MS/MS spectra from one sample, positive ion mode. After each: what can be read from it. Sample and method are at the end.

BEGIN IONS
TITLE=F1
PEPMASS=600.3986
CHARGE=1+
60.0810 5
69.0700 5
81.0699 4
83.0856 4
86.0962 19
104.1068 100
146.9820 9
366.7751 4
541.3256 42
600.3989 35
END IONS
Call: [M+Na]+ of LPC 22:1, C30H60NO7P. Eluted at 8.8 min.
Assigned peaks: 60.0810 C3H10N+; 69.0700 C5H9+; 83.0856 C6H11+; 86.0962 C5H12N+; 104.1068 C5H14NO+; 146.9820 C2H5NaO4P+; 541.3256 C27H51NaO7P+ (loss of C3H9N); 600.3989 C30H60NNaO7P+ (precursor)

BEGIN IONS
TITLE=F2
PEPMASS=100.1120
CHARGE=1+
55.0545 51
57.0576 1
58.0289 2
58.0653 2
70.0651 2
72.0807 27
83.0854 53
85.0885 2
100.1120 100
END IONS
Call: Ion formula C6H14N+; adduct and structure open. Class: Organonitrogen compounds. May be an in-source fragment. Eluted at 8.8 min.
Assigned peaks: 55.0545 C4H7+ (loss of C2H7N); 58.0653 C3H8N+ (loss of C3H6); 72.0807 C4H10N+ (loss of C2H4); 83.0854 C6H11+ (loss of NH3); 100.1120 C6H14N+ (precursor)

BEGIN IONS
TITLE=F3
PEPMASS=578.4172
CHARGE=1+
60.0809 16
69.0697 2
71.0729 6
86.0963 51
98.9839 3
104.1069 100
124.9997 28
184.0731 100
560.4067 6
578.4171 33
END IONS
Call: Level 3: LPC 22:1 | C30H60NO7P | [M+H]+. Eluted at 8.8 min.
Assigned peaks: 60.0809 C3H10N+; 86.0963 C5H12N+; 104.1069 C5H14NO+; 124.9997 C2H6O4P+; 184.0731 C5H15NO4P+; 560.4067 C30H59NO6P+ (loss of H2O); 578.4171 C30H61NO7P+ (precursor)

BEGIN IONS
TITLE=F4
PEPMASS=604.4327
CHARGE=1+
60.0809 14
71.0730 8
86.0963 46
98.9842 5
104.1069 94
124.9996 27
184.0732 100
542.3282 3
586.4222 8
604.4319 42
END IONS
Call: [M+H]+ of LPC 24:2, C32H62NO7P (rule-based lipid annotation). Eluted at 8.9 min.
Assigned peaks: 60.0809 C3H10N+; 86.0963 C5H12N+; 98.9842 H4O4P+; 104.1069 C5H14NO+; 124.9996 C2H6O4P+; 184.0732 C5H15NO4P+; 586.4222 C32H61NO6P+ (loss of H2O); 604.4319 C32H63NO7P+ (precursor)

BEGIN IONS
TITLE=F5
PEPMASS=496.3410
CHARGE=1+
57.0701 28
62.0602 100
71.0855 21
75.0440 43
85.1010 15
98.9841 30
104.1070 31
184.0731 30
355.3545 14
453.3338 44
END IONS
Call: Lipid: LPC 16:0 (C24H50NO7P, [M+H]+). Eluted at 9.0 min.
Assigned peaks: 57.0701 C4H9+; 62.0602 C2H8NO+; 71.0855 C5H11+; 75.0440 C3H7O2+; 85.1010 C6H13+; 98.9841 H4O4P+; 104.1070 C5H14NO+; 184.0731 C5H15NO4P+; 453.3338 C23H50O6P+ (loss of HNCO)

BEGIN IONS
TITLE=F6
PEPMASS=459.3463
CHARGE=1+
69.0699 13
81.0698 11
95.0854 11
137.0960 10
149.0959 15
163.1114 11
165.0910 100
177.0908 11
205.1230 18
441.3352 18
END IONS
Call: Ion formula C29H47O4+; adduct and structure open. Class: Prenol lipids. Eluted at 9.0 min.
Assigned peaks: 69.0699 C5H9+; 81.0698 C6H9+; 95.0854 C7H11+; 137.0960 C9H13O+; 149.0959 C10H13O+; 163.1114 C11H15O+; 165.0910 C10H13O2+; 177.0908 C11H13O2+; 205.1230 C13H17O2+; 441.3352 C29H45O3+ (loss of H2O)

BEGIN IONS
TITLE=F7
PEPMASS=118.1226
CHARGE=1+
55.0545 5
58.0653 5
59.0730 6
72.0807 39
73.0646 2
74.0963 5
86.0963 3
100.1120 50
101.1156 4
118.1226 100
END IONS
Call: Ion C6H16NO+, likely [M+H]+ of C6H15NO; structure open. Eluted at 9.0 min.
Assigned peaks: 55.0545 C4H7+ (loss of C2H9NO); 58.0653 C3H8N+ (loss of C3H8O); 72.0807 C4H10N+ (loss of C2H6O); 74.0963 C4H12N+ (loss of C2H4O); 86.0963 C5H12N+ (loss of CH4O); 100.1120 C6H14N+ (loss of H2O); 118.1226 C6H16NO+ (precursor)
Candidates for C6H15NO [M+H]+, with the chance of each: N,N-Diethylethanolamine, CCN(CC)CCO, p=0.38; 3-(ethylamino)butan-2-ol, CCNC(C)C(C)O, p=0.07; not listed, p=0.55

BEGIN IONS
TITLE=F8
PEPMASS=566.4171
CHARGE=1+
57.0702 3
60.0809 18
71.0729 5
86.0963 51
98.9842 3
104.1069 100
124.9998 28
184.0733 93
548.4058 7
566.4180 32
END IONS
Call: LPC 21:0, C29H60NO7P, [M+H]+; lysophosphatidylcholine by its class-specific fragments. Eluted at 9.0 min.
Assigned peaks: 60.0809 C3H10N+; 86.0963 C5H12N+; 104.1069 C5H14NO+; 124.9998 C2H6O4P+; 184.0733 C5H15NO4P+; 548.4058 C29H59NO6P+ (loss of H2O); 566.4180 C29H61NO7P+ (precursor)

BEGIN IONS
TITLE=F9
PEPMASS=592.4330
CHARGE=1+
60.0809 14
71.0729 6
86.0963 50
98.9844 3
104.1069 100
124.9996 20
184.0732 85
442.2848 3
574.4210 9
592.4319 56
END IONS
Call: Fragments are those of a lysophosphatidylcholine. Mass fits LPC 23:1, C31H62NO7P, as [M+H]+. Eluted at 9.0 min.
Assigned peaks: 60.0809 C3H10N+; 86.0963 C5H12N+; 104.1069 C5H14NO+; 124.9996 C2H6O4P+; 184.0732 C5H15NO4P+; 574.4210 C31H61NO6P+ (loss of H2O); 592.4319 C31H63NO7P+ (precursor)

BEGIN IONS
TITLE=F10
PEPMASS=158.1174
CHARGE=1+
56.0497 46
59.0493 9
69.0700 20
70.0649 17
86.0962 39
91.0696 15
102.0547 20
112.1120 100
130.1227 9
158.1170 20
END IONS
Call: Ion C8H16NO2+, likely [M+H]+ of C8H15NO2; structure open. Eluted at 9.1 min.
Assigned peaks: 56.0497 C3H6N+; 59.0493 C3H7O+ (loss of C5H9NO); 69.0700 C5H9+ (loss of C3H7NO2); 70.0649 C4H8N+ (loss of C4H8O2); 86.0962 C5H12N+ (loss of C3H4O2); 102.0547 C4H8NO2+ (loss of C4H8); 112.1120 C7H14N+ (loss of CH2O2); 130.1227 C7H16NO+ (loss of CO); 158.1170 C8H16NO2+ (precursor)
Candidates for C8H15NO2 [M+H]+, with the chance of each: 2-(ethenylamino)-4-methylpentanoic acid, C=CNC(CC(C)C)C(=O)O, p=0.13; 2-methyl-4-(2-methylpropyl)-1,3-oxazolidin-5-one, CC(C)CC1NC(C)OC1=O, p=0.04; not listed, p=0.83

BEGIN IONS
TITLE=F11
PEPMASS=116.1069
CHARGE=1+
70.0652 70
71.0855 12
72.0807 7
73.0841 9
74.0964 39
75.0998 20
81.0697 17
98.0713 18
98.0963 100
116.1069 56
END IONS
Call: Ion formula C6H14NO+; adduct and structure open. Eluted at 9.2 min.
Assigned peaks: 70.0652 C4H8N+ (loss of C2H6O); 71.0855 C5H11+ (loss of CH3NO); 72.0807 C4H10N+ (loss of C2H4O); 74.0964 C4H12N+ (loss of C2H2O); 81.0697 C6H9+ (loss of H2O + NH3); 98.0963 C6H12N+ (loss of H2O); 116.1069 C6H14NO+ (precursor)

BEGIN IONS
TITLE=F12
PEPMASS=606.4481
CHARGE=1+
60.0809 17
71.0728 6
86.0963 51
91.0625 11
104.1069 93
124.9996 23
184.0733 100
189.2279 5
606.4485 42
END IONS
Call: lysophosphatidylcholine; LPC 24:1; C32H64NO7P; [M+H]+. Eluted at 9.3 min.
Assigned peaks: 60.0809 C3H10N+; 86.0963 C5H12N+; 104.1069 C5H14NO+; 124.9996 C2H6O4P+; 184.0733 C5H15NO4P+; 606.4485 C32H65NO7P+ (precursor)

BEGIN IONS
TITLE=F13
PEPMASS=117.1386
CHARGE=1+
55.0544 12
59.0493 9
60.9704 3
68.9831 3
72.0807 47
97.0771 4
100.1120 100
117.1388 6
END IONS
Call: Ion C6H17N2+, likely [M+H]+ of C6H16N2; structure open. Class: Organonitrogen compounds. Eluted at 9.3 min.
Assigned peaks: 55.0544 C4H7+ (loss of C2H10N2); 72.0807 C4H10N+ (loss of C2H7N); 100.1120 C6H14N+ (loss of NH3); 117.1388 C6H17N2+ (precursor)

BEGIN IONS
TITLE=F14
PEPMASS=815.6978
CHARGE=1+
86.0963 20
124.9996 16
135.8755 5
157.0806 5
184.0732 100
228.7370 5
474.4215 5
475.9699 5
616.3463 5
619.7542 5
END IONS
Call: Level 3: SM 42:1;O2 | C47H95N2O6P | [M+H]+. Eluted at 9.4 min.
Assigned peaks: 86.0963 C5H12N+; 124.9996 C2H6O4P+; 184.0732 C5H15NO4P+

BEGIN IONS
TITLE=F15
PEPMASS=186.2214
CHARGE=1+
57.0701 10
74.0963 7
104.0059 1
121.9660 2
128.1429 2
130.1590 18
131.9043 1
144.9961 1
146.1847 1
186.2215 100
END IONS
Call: Ion formula C12H28N+; adduct and structure open. Class: Organonitrogen compounds. Eluted at 9.6 min.
Assigned peaks: 57.0701 C4H9+; 74.0963 C4H12N+; 128.1429 C8H18N+ (loss of C4H10); 130.1590 C8H20N+ (loss of C4H8); 186.2215 C12H28N+ (precursor)

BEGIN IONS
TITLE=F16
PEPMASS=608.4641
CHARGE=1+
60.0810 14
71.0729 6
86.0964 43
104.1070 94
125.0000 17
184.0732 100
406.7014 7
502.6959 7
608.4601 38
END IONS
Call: Fragments are those of a lysophosphatidylcholine. Mass fits LPC 24:0, C32H66NO7P, as [M+H]+. Eluted at 9.8 min.
Assigned peaks: 60.0810 C3H10N+; 86.0964 C5H12N+; 104.1070 C5H14NO+; 125.0000 C2H6O4P+; 184.0732 C5H15NO4P+; 608.4601 C32H67NO7P+ (precursor)

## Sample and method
Species: Mus musculus
Instrument: Q Exactive
Extract: 70% methanol
Material: cecum
Data set: BAAT knockout mouse metabolome
Repository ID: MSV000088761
